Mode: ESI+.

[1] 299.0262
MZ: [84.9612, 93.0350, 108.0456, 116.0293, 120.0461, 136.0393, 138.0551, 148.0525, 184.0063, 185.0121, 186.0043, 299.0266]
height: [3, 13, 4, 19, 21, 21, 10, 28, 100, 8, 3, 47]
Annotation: Fragment formulas: 184.0063 C7H6NO3S+, 138.0551 C7H8NO2+, 136.0393 C7H6NO2+, 108.0456 C6H6NO+. Ion C10H11N4O3S2+, likely [M+H]+ of C10H10N4O3S2; structure open. tR 2.5 min.
Chance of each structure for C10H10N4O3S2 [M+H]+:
  Cc1nnc(NS(=O)(=O)c2ccc(NC=O)cc2)s1 (in silico) (0.22)
  other (0.78)

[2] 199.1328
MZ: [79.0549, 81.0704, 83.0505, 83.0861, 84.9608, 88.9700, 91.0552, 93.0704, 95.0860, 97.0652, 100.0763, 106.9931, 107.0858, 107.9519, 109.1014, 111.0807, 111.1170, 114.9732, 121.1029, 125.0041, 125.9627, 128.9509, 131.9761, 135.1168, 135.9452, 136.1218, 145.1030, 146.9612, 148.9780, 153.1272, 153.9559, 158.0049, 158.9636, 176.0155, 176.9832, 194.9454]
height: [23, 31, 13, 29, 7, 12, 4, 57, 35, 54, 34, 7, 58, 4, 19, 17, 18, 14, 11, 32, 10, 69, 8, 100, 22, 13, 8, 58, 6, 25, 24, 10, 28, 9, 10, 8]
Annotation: Composition C11H19O3+; not identified further. tR 3.9 min.

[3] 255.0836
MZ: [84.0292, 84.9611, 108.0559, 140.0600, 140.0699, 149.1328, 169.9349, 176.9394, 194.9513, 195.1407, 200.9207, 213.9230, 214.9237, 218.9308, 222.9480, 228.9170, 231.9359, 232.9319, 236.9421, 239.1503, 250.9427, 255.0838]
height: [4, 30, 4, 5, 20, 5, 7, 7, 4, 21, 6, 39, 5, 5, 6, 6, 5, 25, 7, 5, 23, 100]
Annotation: Not annotated. tR 1.7 min.

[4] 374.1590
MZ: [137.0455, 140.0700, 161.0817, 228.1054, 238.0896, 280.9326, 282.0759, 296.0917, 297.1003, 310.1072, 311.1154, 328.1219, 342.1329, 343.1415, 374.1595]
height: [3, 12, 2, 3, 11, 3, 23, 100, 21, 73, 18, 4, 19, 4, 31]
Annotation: Fragments: 310.1072 C18H16NO4+, 296.0917 C17H14NO4+. Ion C20H24NO6+, likely [M+H]+ of C20H23NO6; structure open. tR 2.7 min.

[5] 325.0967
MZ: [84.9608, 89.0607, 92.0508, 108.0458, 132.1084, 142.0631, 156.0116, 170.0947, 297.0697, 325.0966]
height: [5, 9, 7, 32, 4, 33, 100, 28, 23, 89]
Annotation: Assigned ions: 156.0116 C6H6NO2S+, 108.0458 C6H6NO+, 92.0508 C6H6N+, 89.0607 C4H9O2+. Ion C13H17N4O4S+, likely [M+H]+ of C13H16N4O4S; structure open. Class: Benzene and substituted derivatives. tR 3.8 min.
Chance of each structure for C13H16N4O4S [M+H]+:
  CCOc1nc(NS(=O)(=O)c2ccc(N)cc2)cc(OC)n1 (in silico) (0.09)
  CCOc1cc(NS(=O)(=O)c2ccc(N)cc2)nc(OC)n1 (in silico) (0.05)
  CCOc1cc(OC)nc(NS(=O)(=O)c2ccc(N)cc2)n1 (in silico) (0.03)
  other (0.83)

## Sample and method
MS platform: Q Exactive
Study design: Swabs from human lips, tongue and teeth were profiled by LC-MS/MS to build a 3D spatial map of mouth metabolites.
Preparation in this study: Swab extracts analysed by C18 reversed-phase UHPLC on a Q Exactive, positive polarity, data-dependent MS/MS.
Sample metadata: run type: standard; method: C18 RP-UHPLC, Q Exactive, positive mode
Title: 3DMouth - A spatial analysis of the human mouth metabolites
